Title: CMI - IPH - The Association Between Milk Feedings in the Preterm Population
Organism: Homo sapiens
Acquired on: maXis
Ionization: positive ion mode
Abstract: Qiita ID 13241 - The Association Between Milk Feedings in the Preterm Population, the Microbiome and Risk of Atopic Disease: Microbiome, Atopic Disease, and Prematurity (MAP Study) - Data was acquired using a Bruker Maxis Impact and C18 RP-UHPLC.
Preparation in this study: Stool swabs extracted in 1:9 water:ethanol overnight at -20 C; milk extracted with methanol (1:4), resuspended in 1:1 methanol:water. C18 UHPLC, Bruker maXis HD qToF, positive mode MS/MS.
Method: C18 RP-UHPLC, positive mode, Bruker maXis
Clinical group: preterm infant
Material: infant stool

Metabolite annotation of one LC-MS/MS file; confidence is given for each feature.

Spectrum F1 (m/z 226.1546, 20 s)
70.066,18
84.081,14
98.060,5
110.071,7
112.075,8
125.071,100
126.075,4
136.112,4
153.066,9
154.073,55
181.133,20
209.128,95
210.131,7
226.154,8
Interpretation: Ion C11H20N3O2+, likely [M+H]+ of C11H19N3O2; structure open. Likely class: Carboxylic acids and derivatives.
Possible structures for C11H19N3O2 [M+H]+ (probability): 0.30 NCCCCC1NC(=O)C2CCCN2C1=O; 0.70 none of these
Peak assignments: 84.081: C5H10N+; 98.060: C5H8NO+; 110.071: C5H8N3+; 112.075: C6H10NO+; 125.071: C6H9N2O+; 136.112: C9H14N+; 153.066: C7H9N2O2+; 154.073: C7H10N2O2+•; 181.133: C10H17N2O+; 209.128: C11H17N2O2+; 226.154: precursor

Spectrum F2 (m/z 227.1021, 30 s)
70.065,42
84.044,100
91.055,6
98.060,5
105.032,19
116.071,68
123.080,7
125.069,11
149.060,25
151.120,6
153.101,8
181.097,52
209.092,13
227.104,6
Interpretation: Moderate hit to PyroGlu-Pro, O=C1CCC(C(=O)N2CCCC2C(=O)O)N1; C10H14N2O4 as [M+H]+. The formula is firmer than the structure. (Organic acids and derivatives / Carboxylic acids and derivatives).
Peak assignments: 70.065: C4H8N+; 84.044: C4H6NO+; 98.060: C5H8NO+; 116.071: C5H10NO2+; 181.097: C9H13N2O2+; 209.092: C10H13N2O3+; 227.104: precursor

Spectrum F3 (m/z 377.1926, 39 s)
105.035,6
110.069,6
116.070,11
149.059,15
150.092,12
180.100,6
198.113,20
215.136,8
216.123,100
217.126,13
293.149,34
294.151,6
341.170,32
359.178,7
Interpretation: Ion C16H29N2O8+, likely [M+H]+ of C16H28N2O8; structure open. Likely class: Carboxylic acids and derivatives.
Possible structures for C16H28N2O8 [M+H]+ (probability): 0.14 CC(C)C(NCC(=O)C(O)C(O)C(O)CO)C(=O)N1CCCC1C(=O)O (in silico); 0.86 none of these
Peak assignments: 116.070: C5H10NO2+; 149.059: C9H9O2+; 150.092: C9H12NO+; 198.113: C10H16NO3+; 216.123: C10H18NO4+; 293.149: C15H21N2O4+; 341.170: C16H25N2O6+

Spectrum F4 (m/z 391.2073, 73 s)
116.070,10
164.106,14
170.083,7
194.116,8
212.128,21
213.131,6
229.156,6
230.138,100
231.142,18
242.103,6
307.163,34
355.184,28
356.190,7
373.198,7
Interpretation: Ion C17H31N2O8+, likely [M+H]+ of C17H30N2O8; structure open. Likely class: Carboxylic acids and derivatives.
Possible structures for C17H30N2O8 [M+H]+ (probability): 0.17 CC(C)CC(NCC(=O)C(O)C(O)C(O)CO)C(=O)N1CCCC1C(=O)O (in silico); 0.03 CCC(C)C(NCC(=O)C(O)C(O)C(O)CO)C(=O)N1CCCC1C(=O)O (in silico); 0.80 none of these
Peak assignments: 116.070: C5H10NO2+; 212.128: C11H18NO3+; 230.138: C11H20NO4+; 242.103: C11H16NO5+

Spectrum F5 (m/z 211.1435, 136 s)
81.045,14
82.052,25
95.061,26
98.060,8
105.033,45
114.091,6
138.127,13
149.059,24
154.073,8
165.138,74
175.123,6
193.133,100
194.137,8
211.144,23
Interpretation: Ion C11H19N2O2+, likely [M+H]+ of C11H18N2O2; structure open. Likely class: Fatty Acyls.
Possible structures for C11H18N2O2 [M+H]+ (probability): 0.44 8-(1H-imidazol-5-yl)octanoic acid, O=C(O)CCCCCCCc1cnc[nH]1; 0.56 none of these
Peak assignments: 81.045: C4H5N2+; 95.061: C5H7N2+; 98.060: C5H8NO+; 105.033: C7H5O+; 114.091: C6H12NO+; 138.127: C9H16N+; 165.138: C10H17N2+; 175.123: C11H15N2+; 193.133: C11H17N2O+; 211.144: precursor

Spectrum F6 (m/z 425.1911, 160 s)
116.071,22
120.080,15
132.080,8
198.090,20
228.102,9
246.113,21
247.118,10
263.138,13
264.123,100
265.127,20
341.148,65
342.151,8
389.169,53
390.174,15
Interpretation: Ion C20H29N2O8+, likely [M+H]+ of C20H28N2O8; structure open. Likely class: Carboxylic acids and derivatives.
Possible structures for C20H28N2O8 [M+H]+ (probability): 0.19 O=C(CNC(Cc1ccccc1)C(=O)N1CCCC1C(=O)O)C(O)C(O)C(O)CO (in silico); 0.04 O=C(O)C1CCCN1C(=O)C(Cc1ccccc1)NCC1(O)OC(CO)C(O)C1O (in silico); 0.77 none of these
Peak assignments: 116.071: C5H10NO2+; 120.080: C8H10N+; 132.080: C9H10N+; 198.090: C13H12NO+; 228.102: C14H14NO2+; 246.113: C14H16NO3+; 263.138: C14H19N2O3+; 264.123: C14H18NO4+; 341.148: C19H21N2O4+

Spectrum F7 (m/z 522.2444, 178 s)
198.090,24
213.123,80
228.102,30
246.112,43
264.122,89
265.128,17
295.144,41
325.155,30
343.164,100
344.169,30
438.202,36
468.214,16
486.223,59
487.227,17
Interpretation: Ion C25H36N3O9+, likely [M+H]+ of C25H35N3O9; structure open. Likely class: Carboxylic acids and derivatives.
Possible structures for C25H35N3O9 [M+H]+ (probability): 0.14 O=C(CNC(Cc1ccccc1)C(=O)N1CCCC1C(=O)N1CCCC1C(=O)O)C(O)C(O)C(O)CO (in silico); 0.04 O=C(O)C1CCCN1C(=O)C1CCCN1C(=O)C(Cc1ccccc1)NCC1(O)OC(CO)C(O)C1O (in silico); 0.82 none of these
Peak assignments: 198.090: C13H12NO+; 213.123: C10H17N2O3+; 228.102: C14H14NO2+; 246.112: C14H16NO3+; 264.122: C14H18NO4+; 295.144: C18H19N2O2+; 325.155: C19H21N2O3+; 343.164: C19H23N2O4+; 438.202: C24H28N3O5+; 468.214: C25H30N3O6+; 486.223: C25H32N3O7+

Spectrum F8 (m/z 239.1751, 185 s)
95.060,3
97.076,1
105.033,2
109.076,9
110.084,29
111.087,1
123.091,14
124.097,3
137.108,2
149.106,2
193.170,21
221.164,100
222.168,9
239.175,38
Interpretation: Ion C13H23N2O2+, likely [M+H]+ of C13H22N2O2; structure open.
Peak assignments: 109.076: C6H9N2+; 123.091: C7H11N2+; 193.170: C12H21N2+; 221.164: C13H21N2O+; 239.175: precursor

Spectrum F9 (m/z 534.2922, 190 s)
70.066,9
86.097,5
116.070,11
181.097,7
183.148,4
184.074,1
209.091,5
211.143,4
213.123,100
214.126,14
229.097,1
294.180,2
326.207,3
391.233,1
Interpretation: Composition C26H40N5O7+; not identified further.
Peak assignments: 70.066: C4H8N+; 86.097: C5H12N+; 116.070: C5H10NO2+; 181.097: C9H13N2O2+; 209.091: C10H13N2O3+; 211.143: C11H19N2O2+; 213.123: C10H17N2O3+

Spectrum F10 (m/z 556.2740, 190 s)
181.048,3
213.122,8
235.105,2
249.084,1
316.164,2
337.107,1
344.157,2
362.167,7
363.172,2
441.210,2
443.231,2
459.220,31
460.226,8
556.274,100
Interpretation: Ion C26H39N5NaO7+, likely [M+Na]+ of C26H39N5O7; structure open. Likely class: Polypeptides.
Possible structures for C26H39N5O7 [M+Na]+ (probability): 0.09 CCC(C)C(NC(=O)C1CCCN1C(=O)C1CCC(=O)N1)C(=O)N1CCCC1C(=O)N1CCCC1C(=O)O (in silico); 0.04 CC(C)CC(NC(=O)C1CCCN1C(=O)C1CCC(=O)N1)C(=O)N1CCCC1C(=O)N1CCCC1C(=O)O (in silico); 0.87 none of these
Peak assignments: 181.048: C8H6N4Na+; 213.122: C8H15N5O2+•; 235.105: C10H16N2NaO3+; 249.084: C10H14N2NaO4+; 441.210: C21H30N4NaO5+; 459.220: C21H32N4NaO6+; 556.274: precursor

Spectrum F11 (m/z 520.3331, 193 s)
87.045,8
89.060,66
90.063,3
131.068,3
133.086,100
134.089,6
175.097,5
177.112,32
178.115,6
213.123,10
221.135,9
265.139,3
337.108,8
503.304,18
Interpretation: [M+NH4]+, C22H46O12, OCCOCCOCCOCCOCCOCCOCCOCCOCCOCCOCCO, undecaethylene glycol [level 2]. Compound class: Organic oxygen compounds / Organooxygen compounds.
Peak assignments: 87.045: C4H7O2+; 89.060: C4H9O2+; 133.086: C6H13O3+; 177.112: C8H17O4+; 503.304: C22H47O12+

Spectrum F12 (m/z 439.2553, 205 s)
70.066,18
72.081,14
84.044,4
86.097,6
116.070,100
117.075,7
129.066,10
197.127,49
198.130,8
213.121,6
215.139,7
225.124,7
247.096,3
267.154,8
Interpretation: Ion C21H35N4O6+, likely [M+H]+ of C21H34N4O6; structure open.
Possible structures for C21H34N4O6 [M+H]+ (probability): 0.08 CCC(C)C(NC(=O)C1CCC(=O)N1)C(=O)NC(C(=O)N1CCCC1C(=O)O)C(C)C (in silico); 0.03 CC(C)CC(NC(=O)C1CCC(=O)N1)C(=O)NC(C(=O)N1CCCC1C(=O)O)C(C)C (in silico); 0.89 none of these
Peak assignments: 70.066: C4H8N+; 72.081: C4H10N+; 86.097: C5H12N+; 116.070: C5H10NO2+; 129.066: C5H9N2O2+; 215.139: C10H19N2O3+; 225.124: C11H17N2O3+

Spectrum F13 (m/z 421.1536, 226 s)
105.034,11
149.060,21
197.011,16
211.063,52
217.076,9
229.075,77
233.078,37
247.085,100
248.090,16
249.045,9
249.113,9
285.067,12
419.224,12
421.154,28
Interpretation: Not annotated.

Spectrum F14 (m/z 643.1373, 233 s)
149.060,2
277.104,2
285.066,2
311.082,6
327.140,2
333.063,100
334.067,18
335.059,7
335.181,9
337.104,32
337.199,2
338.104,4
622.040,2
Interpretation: Composition C24H28N8NaO8S2+; not identified further.

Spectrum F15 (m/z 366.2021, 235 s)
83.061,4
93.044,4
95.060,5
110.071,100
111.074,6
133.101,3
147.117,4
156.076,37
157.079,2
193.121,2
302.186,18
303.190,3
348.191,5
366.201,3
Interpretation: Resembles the [M+H]+ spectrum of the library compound (CCCCCCCCCC(=O)N=C(Cc1c[nH]cn1)C(=O)O, m/z 308.1969); the precursor differs by +C2H2O2. Likely C18H27N3O5, observed as [M+H]+. The formula is firmer than the structure.
Peak assignments: 83.061: C4H7N2+; 93.044: C5H5N2+; 95.060: C5H7N2+; 110.071: C5H8N3+; 156.076: C6H10N3O2+; 193.121: C12H17O2+; 348.191: C18H26N3O4+; 366.201: precursor

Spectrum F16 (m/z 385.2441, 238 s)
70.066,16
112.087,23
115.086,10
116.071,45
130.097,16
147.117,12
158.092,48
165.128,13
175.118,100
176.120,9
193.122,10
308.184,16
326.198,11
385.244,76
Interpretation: Ion C18H33N4O5+, likely [M+H]+ of C18H32N4O5; structure open. Likely class: Carboxylic acids and derivatives.
Peak assignments: 112.087: C5H10N3+; 115.086: C5H11N2O+; 116.071: C5H10NO2+; 130.097: C5H12N3O+; 147.117: C11H15+; 158.092: C6H12N3O2+; 165.128: C11H17O+; 175.118: C6H15N4O2+; 193.122: C12H17O2+; 308.184: C15H24N4O3+•; 385.244: precursor

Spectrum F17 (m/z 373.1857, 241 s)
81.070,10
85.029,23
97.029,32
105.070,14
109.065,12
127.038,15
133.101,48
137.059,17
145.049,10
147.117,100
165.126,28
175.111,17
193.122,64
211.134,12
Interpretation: Composition C18H29O8+; not identified further.
Peak assignments: 81.070: C6H9+; 85.029: C4H5O2+; 97.029: C5H5O2+; 105.070: C8H9+; 109.065: C7H9O+; 127.038: C6H7O3+; 133.101: C10H13+; 137.059: C8H9O2+; 145.049: C6H9O4+; 147.117: C11H15+; 175.111: C12H15O+; 193.122: C12H17O2+

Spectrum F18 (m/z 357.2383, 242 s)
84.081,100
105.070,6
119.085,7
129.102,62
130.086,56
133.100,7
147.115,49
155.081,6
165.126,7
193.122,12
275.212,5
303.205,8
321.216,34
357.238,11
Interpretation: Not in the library, but it fragments like FA 10:1 amide of lysine offset by +58.0055 = +C2H2O2. Ion C18H33N2O5+, neutral C18H32N2O5. Treat the relationship as a lead only.
Peak assignments: 84.081: C5H10N+; 129.102: C6H13N2O+; 130.086: C6H12NO2+; 193.122: C12H17O2+; 321.216: C18H29N2O3+; 357.238: precursor

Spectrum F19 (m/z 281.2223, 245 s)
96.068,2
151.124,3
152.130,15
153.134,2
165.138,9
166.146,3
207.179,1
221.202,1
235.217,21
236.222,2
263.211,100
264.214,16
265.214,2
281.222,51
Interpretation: Ion C16H29N2O2+, likely [M+H]+ of C16H28N2O2; structure open.
Peak assignments: 165.138: C10H17N2+; 235.217: C15H27N2+; 263.211: C16H27N2O+; 281.222: precursor

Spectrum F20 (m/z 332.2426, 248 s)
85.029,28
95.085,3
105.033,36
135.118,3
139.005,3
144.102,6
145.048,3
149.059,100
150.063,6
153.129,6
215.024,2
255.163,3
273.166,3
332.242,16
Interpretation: Composition C17H34NO5+; not identified further.
Peak assignments: 85.029: C4H5O2+; 105.033: C7H5O+; 144.102: C7H14NO2+; 149.059: C9H9O2+; 332.242: precursor
